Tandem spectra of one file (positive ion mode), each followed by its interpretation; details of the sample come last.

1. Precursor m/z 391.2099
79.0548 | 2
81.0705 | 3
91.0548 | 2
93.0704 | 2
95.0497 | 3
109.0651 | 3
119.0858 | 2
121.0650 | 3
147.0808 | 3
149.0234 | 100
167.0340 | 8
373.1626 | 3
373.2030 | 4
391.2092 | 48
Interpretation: Ion C22H31O6+, likely [M+H]+ of C22H30O6; structure open. Confidence 0.90. tR 6.7 min.
Peaks:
391.2092 precursor
167.0340 C8H7O4+
149.0234 C8H5O3+

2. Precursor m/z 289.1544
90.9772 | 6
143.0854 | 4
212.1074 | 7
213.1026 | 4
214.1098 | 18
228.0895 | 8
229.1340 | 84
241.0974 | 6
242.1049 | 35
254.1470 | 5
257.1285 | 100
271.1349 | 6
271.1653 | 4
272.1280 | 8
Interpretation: Ion C16H21N2O3+, likely [M+H]+ of C16H20N2O3; structure open. Confidence 0.81. tR 6.8 min.
Chance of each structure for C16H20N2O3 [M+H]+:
10% Rollipyrrole, C=CC1=C(C)C(=O)NC1(C=C1NC(=O)C(CC)=C1C)OC
4% CCC1=C(C)C(=O)NC1=Cc1[nH]c(C)c(C(=O)OC)c1C
3% CCC1=C(C)C(=O)NC1=Cc1[nH]cc(CCC(=O)O)c1C
83% other
Peaks:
272.1280 C16H18NO3+ (NH3 lost)
257.1285 C15H17N2O2+ (CH4O lost)
242.1049 C14H14N2O2+•
241.0974 C14H13N2O2+ (C2H8O lost)
229.1340 C14H17N2O+ (C2H4O2 lost)
214.1098 C13H14N2O+•
212.1074 C14H14NO+ (C2H7NO2 lost)

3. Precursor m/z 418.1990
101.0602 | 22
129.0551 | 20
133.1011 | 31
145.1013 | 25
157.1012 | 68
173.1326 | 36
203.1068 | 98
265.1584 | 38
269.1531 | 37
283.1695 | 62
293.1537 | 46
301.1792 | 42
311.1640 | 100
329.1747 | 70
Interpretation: The ion is C20H33ClNO6+. Another ion of the same compound would help confirm this. Confidence 0.93. tR 7.3 min.
Peaks:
329.1747 C17H28ClNO3+•
311.1640 C17H26ClNO2+•
301.1792 C19H25O3+
293.1537 C17H24ClNO+•
283.1695 C19H23O2+
269.1531 C18H21O2+
265.1584 C19H21O+
203.1068 C13H15O2+
173.1326 C13H17+
157.1012 C12H13+
145.1013 C11H13+
133.1011 C10H13+
129.0551 C6H9O3+
101.0602 C5H9O2+

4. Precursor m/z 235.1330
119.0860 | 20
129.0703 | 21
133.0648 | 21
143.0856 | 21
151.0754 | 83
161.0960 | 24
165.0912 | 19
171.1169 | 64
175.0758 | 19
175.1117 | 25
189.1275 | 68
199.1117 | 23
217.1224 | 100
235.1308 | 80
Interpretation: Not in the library, but it fragments like parthenolide (C=C1C(=O)OC2C1CCC(C)=CCCC1(C)OC21) offset by -14.0157 = -CH2. That gives C14H18O3 ([M+H]+). Likely change: one CH2 fewer (demethylated form or lower homolog). The formula is firmer than the structure. tR 7.4 min.
Peaks:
235.1308 precursor
217.1224 C14H17O2+ (H2O lost)
199.1117 C14H15O+ (2 H2O lost)
189.1275 C13H17O+ (CH2O2 lost)
175.1117 C12H15O+ (C2H4O2 lost)
175.0758 C11H11O2+ (C3H8O lost)
171.1169 C13H15+ (CH2O2 + H2O lost)
161.0960 C11H13O+ (C3H6O2 lost)
151.0754 C9H11O2+ (C5H8O lost)
143.0856 C11H11+ (C3H8O3 lost)
133.0648 C9H9O+
129.0703 C10H9+
119.0860 C9H11+

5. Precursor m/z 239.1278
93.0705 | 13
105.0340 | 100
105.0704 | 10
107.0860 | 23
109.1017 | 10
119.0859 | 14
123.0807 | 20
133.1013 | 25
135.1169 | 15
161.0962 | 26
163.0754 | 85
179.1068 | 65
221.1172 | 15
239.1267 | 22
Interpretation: Ion C13H19O4+, likely [M+H]+ of C13H18O4; structure open. Confidence 0.95. tR 7.2 min.
Peaks:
239.1267 precursor
221.1172 C13H17O3+ (H2O lost)
179.1068 C11H15O2+ (C2H4O2 lost)
163.0754 C10H11O2+ (C3H8O2 lost)
161.0962 C11H13O+ (C2H6O3 lost)
135.1169 C10H15+
133.1013 C10H13+
123.0807 C8H11O+
119.0859 C9H11+
109.1017 C8H13+
107.0860 C8H11+
105.0704 C8H9+
105.0340 C7H5O+
93.0705 C7H9+

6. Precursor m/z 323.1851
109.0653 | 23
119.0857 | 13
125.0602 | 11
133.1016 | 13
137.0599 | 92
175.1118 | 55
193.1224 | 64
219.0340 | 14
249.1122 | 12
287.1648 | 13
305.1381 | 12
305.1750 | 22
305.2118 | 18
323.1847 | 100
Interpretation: The ion is C18H27O5+. Confidence 0.98. tR 6.8 min.
Peaks:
323.1847 precursor
305.1750 C18H25O4+ (H2O lost)
287.1648 C18H23O3+ (2 H2O lost)
249.1122 C14H17O4+ (C4H10O lost)
193.1224 C12H17O2+
175.1118 C12H15O+
137.0599 C8H9O2+
133.1016 C10H13+
125.0602 C7H9O2+
119.0857 C9H11+
109.0653 C7H9O+

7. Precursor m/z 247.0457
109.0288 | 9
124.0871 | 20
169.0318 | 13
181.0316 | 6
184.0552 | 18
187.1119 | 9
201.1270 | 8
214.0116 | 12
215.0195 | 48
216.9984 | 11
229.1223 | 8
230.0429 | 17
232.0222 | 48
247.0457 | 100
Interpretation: Ion C10H15O3S2+, likely [M+H]+ of C10H14O3S2; structure open. Confidence 0.95. tR 6.8 min.
Chance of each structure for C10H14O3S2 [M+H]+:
16% COc1cc([S+](C)[O-])c(OC)cc1SC (in silico)
84% other
Peaks:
247.0457 precursor
232.0222 C9H12O3S2+•
230.0429 C10H14O2S2+•
216.9984 C8H9O3S2+ (C2H6 lost)
215.0195 C9H11O2S2+ (CH4O lost)
214.0116 C9H10O2S2+•
184.0552 C9H12O2S+•
181.0316 C9H9O2S+ (CH6OS lost)
169.0318 C8H9O2S+ (C2H6OS lost)
109.0288 C6H5O2+

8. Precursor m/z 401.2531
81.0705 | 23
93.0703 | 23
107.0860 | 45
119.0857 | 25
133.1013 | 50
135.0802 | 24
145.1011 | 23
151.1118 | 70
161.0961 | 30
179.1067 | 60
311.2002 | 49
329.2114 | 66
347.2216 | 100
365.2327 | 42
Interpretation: Ion C21H37O7+, likely [M+H]+ of C21H36O7; structure open. Confidence 0.97. tR 6.6 min.
Peaks:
365.2327 C21H33O5+ (2 H2O lost)
347.2216 C21H31O4+ (3 H2O lost)
329.2114 C21H29O3+ (H8O4 lost)
311.2002 C21H27O2+ (H10O5 lost)
179.1067 C11H15O2+
161.0961 C11H13O+
151.1118 C10H15O+
145.1011 C11H13+
135.0802 C9H11O+
133.1013 C10H13+
119.0857 C9H11+
107.0860 C8H11+
93.0703 C7H9+
81.0705 C6H9+

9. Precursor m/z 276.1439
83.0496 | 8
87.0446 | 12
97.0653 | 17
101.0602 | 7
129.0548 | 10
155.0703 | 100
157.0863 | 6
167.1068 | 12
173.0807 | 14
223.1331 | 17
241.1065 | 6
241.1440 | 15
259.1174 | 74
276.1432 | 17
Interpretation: The ion is C12H22NO6+. Confidence 0.98. tR 6.9 min.
Peaks:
276.1432 precursor
259.1174 C12H19O6+ (NH3 lost)
241.1065 C12H17O5+ (H2O + NH3 lost)
173.0807 C8H13O4+
167.1068 C10H15O2+
157.0863 C8H13O3+
155.0703 C8H11O3+
129.0548 C6H9O3+
101.0602 C5H9O2+
97.0653 C6H9O+
87.0446 C4H7O2+
83.0496 C5H7O+

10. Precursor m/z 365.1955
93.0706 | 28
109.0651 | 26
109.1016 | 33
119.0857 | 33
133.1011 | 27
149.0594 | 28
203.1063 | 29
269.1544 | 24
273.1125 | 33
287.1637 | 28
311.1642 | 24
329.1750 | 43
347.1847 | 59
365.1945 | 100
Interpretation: The ion is C20H29O6+. Confidence 1.00. tR 7.3 min.
Peaks:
365.1945 precursor
347.1847 C20H27O5+ (H2O lost)
329.1750 C20H25O4+ (2 H2O lost)
311.1642 C20H23O3+ (3 H2O lost)
287.1637 C18H23O3+ (C2H6O3 lost)
269.1544 C18H21O2+ (C2H8O4 lost)
203.1063 C13H15O2+
149.0594 C9H9O2+
133.1011 C10H13+
119.0857 C9H11+
109.1016 C8H13+
109.0651 C7H9O+
93.0706 C7H9+

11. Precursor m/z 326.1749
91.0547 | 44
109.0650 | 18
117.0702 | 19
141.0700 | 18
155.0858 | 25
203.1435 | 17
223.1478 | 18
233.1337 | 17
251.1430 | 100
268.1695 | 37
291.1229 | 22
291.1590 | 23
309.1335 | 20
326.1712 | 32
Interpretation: The ion is C20H24NO3+. Confidence 0.97. tR 6.5 min.
Peaks:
268.1695 C18H22NO+ (C2H2O2 lost)
251.1430 C18H19O+ (C2H5NO2 lost)
233.1337 C18H17+ (C2H7NO3 lost)
223.1478 C17H19+
203.1435 C14H19O+
155.0858 C12H11+
141.0700 C11H9+
117.0702 C9H9+
109.0650 C7H9O+
91.0547 C7H7+

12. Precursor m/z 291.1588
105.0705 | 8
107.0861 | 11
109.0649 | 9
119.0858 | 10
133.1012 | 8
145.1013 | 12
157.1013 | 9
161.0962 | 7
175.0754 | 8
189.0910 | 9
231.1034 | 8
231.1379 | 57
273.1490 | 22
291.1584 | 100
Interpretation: The ion is C17H23O4+. Confidence 1.00. tR 7.1 min.
Peaks:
291.1584 precursor
273.1490 C17H21O3+ (H2O lost)
231.1379 C15H19O2+ (C2H4O2 lost)
189.0910 C12H13O2+
175.0754 C11H11O2+
161.0962 C11H13O+
157.1013 C12H13+
145.1013 C11H13+
133.1012 C10H13+
119.0858 C9H11+
109.0649 C7H9O+
107.0861 C8H11+
105.0705 C8H9+

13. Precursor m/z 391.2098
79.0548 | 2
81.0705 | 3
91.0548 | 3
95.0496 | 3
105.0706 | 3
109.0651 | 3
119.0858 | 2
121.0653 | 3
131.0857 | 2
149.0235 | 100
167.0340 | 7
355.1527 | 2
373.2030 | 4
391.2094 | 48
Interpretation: Ion C22H31O6+, likely [M+H]+ of C22H30O6; structure open. Confidence 0.90. tR 7.1 min.
Peaks:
391.2094 precursor
167.0340 C8H7O4+
149.0235 C8H5O3+

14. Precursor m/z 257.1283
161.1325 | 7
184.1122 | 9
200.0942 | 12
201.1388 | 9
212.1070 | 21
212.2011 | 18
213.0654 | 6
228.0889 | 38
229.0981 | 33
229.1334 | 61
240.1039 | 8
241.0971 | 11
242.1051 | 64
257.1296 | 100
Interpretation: The ion is C15H17N2O2+. Confidence 1.00. tR 7.2 min.
Peaks:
257.1296 precursor
242.1051 C14H14N2O2+•
241.0971 C14H13N2O2+ (CH4 lost)
229.1334 C14H17N2O+ (CO lost)
229.0981 C13H13N2O2+ (C2H4 lost)
228.0889 C13H12N2O2+•
213.0654 C12H9N2O2+ (C3H8 lost)
212.1070 C14H14NO+ (CH3NO lost)
201.1388 C13H17N2+ (C2O2 lost)
200.0942 C12H12N2O+•
184.1122 C13H14N+ (C2H3NO2 lost)
161.1325 C12H17+ (C3N2O2 lost)

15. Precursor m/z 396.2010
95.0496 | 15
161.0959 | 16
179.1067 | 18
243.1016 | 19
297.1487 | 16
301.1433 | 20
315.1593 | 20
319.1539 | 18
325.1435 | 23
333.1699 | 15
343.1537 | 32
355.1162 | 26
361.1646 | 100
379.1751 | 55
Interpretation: Ion C20H30NO7+, likely [M+NH4]+ of C20H26O7; structure open. Confidence 0.98. tR 6.9 min.
Peaks:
379.1751 C20H27O7+ (NH3 lost)
361.1646 C20H25O6+ (H2O + NH3 lost)
343.1537 C20H23O5+ (2 H2O + NH3 lost)
333.1699 C19H25O5+ (CH5NO2 lost)
325.1435 C20H21O4+ (H9NO3 lost)
319.1539 C18H23O5+ (C2H7NO2 lost)
315.1593 C19H23O4+ (CH7NO3 lost)
301.1433 C18H21O4+ (C2H9NO3 lost)
297.1487 C19H21O3+ (CH9NO4 lost)
179.1067 C11H15O2+
161.0959 C11H13O+
95.0496 C6H7O+

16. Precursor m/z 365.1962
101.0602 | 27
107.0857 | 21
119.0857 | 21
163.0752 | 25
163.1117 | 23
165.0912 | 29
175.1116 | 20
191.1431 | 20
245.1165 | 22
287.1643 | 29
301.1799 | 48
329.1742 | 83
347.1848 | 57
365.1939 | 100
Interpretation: Unassigned. tR 6.7 min.

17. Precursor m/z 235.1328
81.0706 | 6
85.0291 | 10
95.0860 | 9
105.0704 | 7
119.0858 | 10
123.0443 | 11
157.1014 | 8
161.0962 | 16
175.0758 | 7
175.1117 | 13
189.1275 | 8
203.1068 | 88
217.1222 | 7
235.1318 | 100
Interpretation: The ion is C14H19O3+. Confidence 1.00. tR 6.7 min.
Peaks:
235.1318 precursor
217.1222 C14H17O2+ (H2O lost)
203.1068 C13H15O2+ (CH4O lost)
189.1275 C13H17O+ (CH2O2 lost)
175.1117 C12H15O+ (C2H4O2 lost)
175.0758 C11H11O2+ (C3H8O lost)
161.0962 C11H13O+ (C3H6O2 lost)
157.1014 C12H13+ (C2H6O3 lost)
123.0443 C7H7O2+
119.0858 C9H11+
105.0704 C8H9+
95.0860 C7H11+
85.0291 C4H5O2+
81.0706 C6H9+

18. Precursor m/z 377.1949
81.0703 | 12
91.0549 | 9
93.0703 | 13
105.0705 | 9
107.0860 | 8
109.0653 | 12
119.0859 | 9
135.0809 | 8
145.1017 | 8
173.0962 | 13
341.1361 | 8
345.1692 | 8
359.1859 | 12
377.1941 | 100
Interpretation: Ion C21H29O6+, likely [M+H]+ of C21H28O6; structure open. Confidence 0.79. tR 7.4 min.
Peaks:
377.1941 precursor
359.1859 C21H27O5+ (H2O lost)
345.1692 C20H25O5+ (CH4O lost)
173.0962 C12H13O+
145.1017 C11H13+
135.0809 C9H11O+
119.0859 C9H11+
109.0653 C7H9O+
107.0860 C8H11+
105.0705 C8H9+
93.0703 C7H9+
91.0549 C7H7+
81.0703 C6H9+

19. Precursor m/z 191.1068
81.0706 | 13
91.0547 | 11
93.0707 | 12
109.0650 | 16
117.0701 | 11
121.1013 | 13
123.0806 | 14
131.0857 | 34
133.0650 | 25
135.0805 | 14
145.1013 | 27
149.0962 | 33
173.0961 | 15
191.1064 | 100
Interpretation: The ion is C12H15O2+. Confidence 1.00. tR 6.7 min.
Peaks:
191.1064 precursor
173.0961 C12H13O+ (H2O lost)
149.0962 C10H13O+ (C2H2O lost)
145.1013 C11H13+ (CH2O2 lost)
135.0805 C9H11O+ (C3H4O lost)
133.0650 C9H9O+ (C3H6O lost)
131.0857 C10H11+ (C2H4O2 lost)
123.0806 C8H11O+ (C4H4O lost)
121.1013 C9H13+ (C3H2O2 lost)
117.0701 C9H9+ (C3H6O2 lost)
109.0650 C7H9O+ (C5H6O lost)
93.0707 C7H9+ (C5H6O2 lost)
91.0547 C7H7+
81.0706 C6H9+

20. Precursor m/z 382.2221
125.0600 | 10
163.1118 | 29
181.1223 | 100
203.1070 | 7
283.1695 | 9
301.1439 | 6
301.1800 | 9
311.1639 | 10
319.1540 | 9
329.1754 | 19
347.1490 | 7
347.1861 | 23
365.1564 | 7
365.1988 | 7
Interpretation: Ion C20H32NO6+, likely [M+NH4]+ of C20H28O6; structure open. Confidence 0.98. tR 6.8 min.
Peaks:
347.1861 C20H27O5+ (H2O + NH3 lost)
329.1754 C20H25O4+ (2 H2O + NH3 lost)
319.1540 C18H23O5+ (C2H9NO lost)
311.1639 C20H23O3+ (H9NO3 lost)
301.1800 C19H25O3+ (CH7NO3 lost)
301.1439 C18H21O4+ (C2H11NO2 lost)
283.1695 C19H23O2+ (CH9NO4 lost)
203.1070 C13H15O2+
181.1223 C11H17O2+
163.1118 C11H15O+
125.0600 C7H9O2+

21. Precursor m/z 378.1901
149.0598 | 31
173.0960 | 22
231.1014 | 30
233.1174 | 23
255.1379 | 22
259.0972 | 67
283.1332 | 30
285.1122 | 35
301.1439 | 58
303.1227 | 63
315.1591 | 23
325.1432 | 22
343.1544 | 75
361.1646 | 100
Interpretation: Ion C20H28NO6+, likely [M+NH4]+ of C20H24O6; structure open. Confidence 0.99. tR 7.4 min.
Peaks:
361.1646 C20H25O6+ (NH3 lost)
343.1544 C20H23O5+ (H2O + NH3 lost)
325.1432 C20H21O4+ (2 H2O + NH3 lost)
315.1591 C19H23O4+ (CH5NO2 lost)
303.1227 C17H19O5+ (C3H9NO lost)
301.1439 C18H21O4+ (C2H7NO2 lost)
285.1122 C17H17O4+ (C3H11NO2 lost)
283.1332 C18H19O3+ (C2H9NO3 lost)
259.0972 C15H15O4+
255.1379 C17H19O2+
233.1174 C14H17O3+
231.1014 C14H15O3+
173.0960 C12H13O+
149.0598 C9H9O2+

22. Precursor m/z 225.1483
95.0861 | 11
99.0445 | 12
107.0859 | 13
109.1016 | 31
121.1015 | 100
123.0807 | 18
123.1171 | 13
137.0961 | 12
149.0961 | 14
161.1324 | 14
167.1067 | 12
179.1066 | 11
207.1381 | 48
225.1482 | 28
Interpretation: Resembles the [M+H]+ spectrum of Walleminone (C=C1CC(O)C(O)C(C)C(=O)CC2C1CC2(C)C, m/z 253.1798); the precursor differs by -C2H4. That gives C13H20O3 ([M+H]+). The formula is firmer than the structure. tR 6.5 min.
Peaks:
225.1482 precursor
207.1381 C13H19O2+ (H2O lost)
179.1066 C11H15O2+ (C2H6O lost)
167.1067 C10H15O2+ (C3H6O lost)
161.1324 C12H17+ (CH2O2 + H2O lost)
149.0961 C10H13O+ (C3H8O2 lost)
137.0961 C9H13O+ (C4H8O2 lost)
123.1171 C9H15+
123.0807 C8H11O+
121.1015 C9H13+
109.1016 C8H13+
107.0859 C8H11+
99.0445 C5H7O2+
95.0861 C7H11+

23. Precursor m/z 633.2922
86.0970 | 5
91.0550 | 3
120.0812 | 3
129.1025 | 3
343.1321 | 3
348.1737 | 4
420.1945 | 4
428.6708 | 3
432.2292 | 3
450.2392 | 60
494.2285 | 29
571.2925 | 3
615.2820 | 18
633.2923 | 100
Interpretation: Ion C34H41N4O8+, likely [M+H]+ of C34H40N4O8; structure open. Confidence 0.95. tR 6.8 min.
Peaks:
633.2923 precursor
615.2820 C34H39N4O7+ (H2O lost)
571.2925 C33H39N4O5+ (CH2O3 lost)
494.2285 C27H32N3O6+
450.2392 C26H32N3O4+
432.2292 C26H30N3O3+
129.1025 C6H13N2O+
120.0812 C8H10N+
91.0550 C7H7+
86.0970 C5H12N+

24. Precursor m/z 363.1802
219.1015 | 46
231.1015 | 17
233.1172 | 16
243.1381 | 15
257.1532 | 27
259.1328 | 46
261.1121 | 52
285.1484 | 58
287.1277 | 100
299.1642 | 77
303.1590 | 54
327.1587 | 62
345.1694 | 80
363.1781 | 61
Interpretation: Unknown. tR 7.0 min.

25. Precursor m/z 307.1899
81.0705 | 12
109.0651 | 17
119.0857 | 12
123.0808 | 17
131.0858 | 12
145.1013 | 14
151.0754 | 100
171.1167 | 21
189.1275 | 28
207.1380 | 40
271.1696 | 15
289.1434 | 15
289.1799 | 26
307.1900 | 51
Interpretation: The ion is C18H27O4+. Confidence 1.00. tR 7.0 min.
Peaks:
307.1900 precursor
289.1799 C18H25O3+ (H2O lost)
271.1696 C18H23O2+ (2 H2O lost)
207.1380 C13H19O2+
189.1275 C13H17O+
171.1167 C13H15+
151.0754 C9H11O2+
145.1013 C11H13+
131.0858 C10H11+
123.0808 C8H11O+
119.0857 C9H11+
109.0651 C7H9O+
81.0705 C6H9+

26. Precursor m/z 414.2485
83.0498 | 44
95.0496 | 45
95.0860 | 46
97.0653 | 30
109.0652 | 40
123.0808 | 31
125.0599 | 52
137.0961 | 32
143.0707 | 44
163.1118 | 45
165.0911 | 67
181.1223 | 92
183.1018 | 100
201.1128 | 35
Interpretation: The ion is C21H36NO7+. Confidence 1.00. tR 6.9 min.
Peaks:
201.1128 C10H17O4+
183.1018 C10H15O3+
181.1223 C11H17O2+
165.0911 C10H13O2+
163.1118 C11H15O+
143.0707 C7H11O3+
137.0961 C9H13O+
125.0599 C7H9O2+
123.0808 C8H11O+
109.0652 C7H9O+
97.0653 C6H9O+
95.0860 C7H11+
95.0496 C6H7O+
83.0498 C5H7O+

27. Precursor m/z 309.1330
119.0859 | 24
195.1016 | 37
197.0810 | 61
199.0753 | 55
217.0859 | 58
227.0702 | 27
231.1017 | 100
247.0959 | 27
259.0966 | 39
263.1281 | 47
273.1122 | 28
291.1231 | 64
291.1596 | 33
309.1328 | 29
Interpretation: Ion C16H21O6+, likely [M+H]+ of C16H20O6; structure open. Confidence 0.95. tR 7.2 min.
Chance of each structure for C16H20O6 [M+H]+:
30% COC1=C(OC)C(=O)C(CCC2(C)CCC(=O)O2)=C(C)C1=O
17% COC1=C(OC)C(=O)C(CC=C(C)CCC(=O)O)=C(C)C1=O
9% COCC12C(=O)C(OC)=CC(=O)C1CC=C(C)C2CC(=O)O
4% C=CCC1=C(C(C)(C)CC(=O)O)C(=O)C(OC)=C(OC)C1=O
40% other
Peaks:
309.1328 precursor
291.1231 C16H19O5+ (H2O lost)
273.1122 C16H17O4+ (2 H2O lost)
263.1281 C15H19O4+ (CH2O2 lost)
259.0966 C15H15O4+ (CH6O2 lost)
247.0959 C14H15O4+ (C2H6O2 lost)
231.1017 C14H15O3+ (C2H6O3 lost)
227.0702 C14H11O3+ (C2H10O3 lost)
217.0859 C13H13O3+ (C3H8O3 lost)
199.0753 C13H11O2+
197.0810 C10H13O4+
195.1016 C11H15O3+
119.0859 C9H11+

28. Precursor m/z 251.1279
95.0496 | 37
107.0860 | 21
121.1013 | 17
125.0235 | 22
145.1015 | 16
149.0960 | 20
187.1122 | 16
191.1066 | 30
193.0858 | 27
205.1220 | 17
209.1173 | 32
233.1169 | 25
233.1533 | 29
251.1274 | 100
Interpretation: The ion is C14H19O4+. Confidence 1.00. tR 7.0 min.
Peaks:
251.1274 precursor
233.1169 C14H17O3+ (H2O lost)
209.1173 C12H17O3+ (C2H2O lost)
205.1220 C13H17O2+ (CH2O2 lost)
193.0858 C11H13O3+ (C3H6O lost)
191.1066 C12H15O2+ (C2H4O2 lost)
187.1122 C13H15O+ (CH2O2 + H2O lost)
149.0960 C10H13O+
145.1015 C11H13+
125.0235 C6H5O3+
121.1013 C9H13+
107.0860 C8H11+
95.0496 C6H7O+

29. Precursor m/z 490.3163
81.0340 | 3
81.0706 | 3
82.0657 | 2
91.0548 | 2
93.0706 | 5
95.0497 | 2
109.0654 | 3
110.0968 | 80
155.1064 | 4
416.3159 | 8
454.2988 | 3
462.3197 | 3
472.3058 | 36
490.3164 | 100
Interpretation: The ion is C28H44NO6+. Confidence 1.00. tR 7.0 min.
Peaks:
490.3164 precursor
472.3058 C28H42NO5+ (H2O lost)
416.3159 C26H42NO3+ (C2H2O3 lost)
155.1064 C9H15O2+
110.0968 C7H12N+
93.0706 C7H9+
81.0706 C6H9+

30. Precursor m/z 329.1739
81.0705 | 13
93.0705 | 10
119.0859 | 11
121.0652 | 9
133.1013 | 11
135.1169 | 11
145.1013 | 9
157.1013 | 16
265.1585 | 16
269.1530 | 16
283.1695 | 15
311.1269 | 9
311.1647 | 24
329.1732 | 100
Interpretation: The ion is C20H25O4+. Confidence 1.00. tR 7.3 min.
Peaks:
329.1732 precursor
311.1647 C20H23O3+ (H2O lost)
283.1695 C19H23O2+ (CH2O2 lost)
269.1530 C18H21O2+ (C2H4O2 lost)
265.1585 C19H21O+ (CH2O2 + H2O lost)
157.1013 C12H13+
145.1013 C11H13+
135.1169 C10H15+
133.1013 C10H13+
121.0652 C8H9O+
119.0859 C9H11+
93.0705 C7H9+
81.0705 C6H9+

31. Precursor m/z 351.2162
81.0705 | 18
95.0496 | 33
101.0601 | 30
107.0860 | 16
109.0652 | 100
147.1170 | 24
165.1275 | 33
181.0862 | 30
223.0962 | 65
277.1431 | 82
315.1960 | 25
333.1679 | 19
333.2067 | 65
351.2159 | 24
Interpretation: The ion is C20H31O5+. Confidence 1.00. tR 7.2 min.
Peaks:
351.2159 precursor
333.2067 C20H29O4+ (H2O lost)
315.1960 C20H27O3+ (2 H2O lost)
277.1431 C16H21O4+ (C4H10O lost)
223.0962 C12H15O4+
181.0862 C10H13O3+
165.1275 C11H17O+
147.1170 C11H15+
109.0652 C7H9O+
107.0860 C8H11+
101.0601 C5H9O2+
95.0496 C6H7O+
81.0705 C6H9+

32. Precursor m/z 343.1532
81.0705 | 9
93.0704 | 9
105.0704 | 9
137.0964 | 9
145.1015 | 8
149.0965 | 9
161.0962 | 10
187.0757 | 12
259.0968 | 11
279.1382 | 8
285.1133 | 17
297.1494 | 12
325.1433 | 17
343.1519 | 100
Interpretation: No annotation. tR 7.4 min.

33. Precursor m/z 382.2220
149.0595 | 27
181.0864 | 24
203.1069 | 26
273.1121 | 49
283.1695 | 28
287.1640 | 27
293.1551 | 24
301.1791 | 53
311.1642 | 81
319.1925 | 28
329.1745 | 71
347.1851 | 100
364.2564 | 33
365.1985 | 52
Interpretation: Ion C20H32NO6+, likely [M+NH4]+ of C20H28O6; structure open. Confidence 0.93. tR 7.5 min.
Peaks:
347.1851 C20H27O5+ (H2O + NH3 lost)
329.1745 C20H25O4+ (2 H2O + NH3 lost)
311.1642 C20H23O3+ (H9NO3 lost)
301.1791 C19H25O3+ (CH7NO3 lost)
287.1640 C18H23O3+ (C2H9NO3 lost)
283.1695 C19H23O2+ (CH9NO4 lost)
203.1069 C13H15O2+
181.0864 C10H13O3+
149.0595 C9H9O2+

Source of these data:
Source given for the study: environmental samples
MS platform: Q Exactive
Method: IODA acquisition, positive mode
Material: seawater dissolved organic matter
Dataset: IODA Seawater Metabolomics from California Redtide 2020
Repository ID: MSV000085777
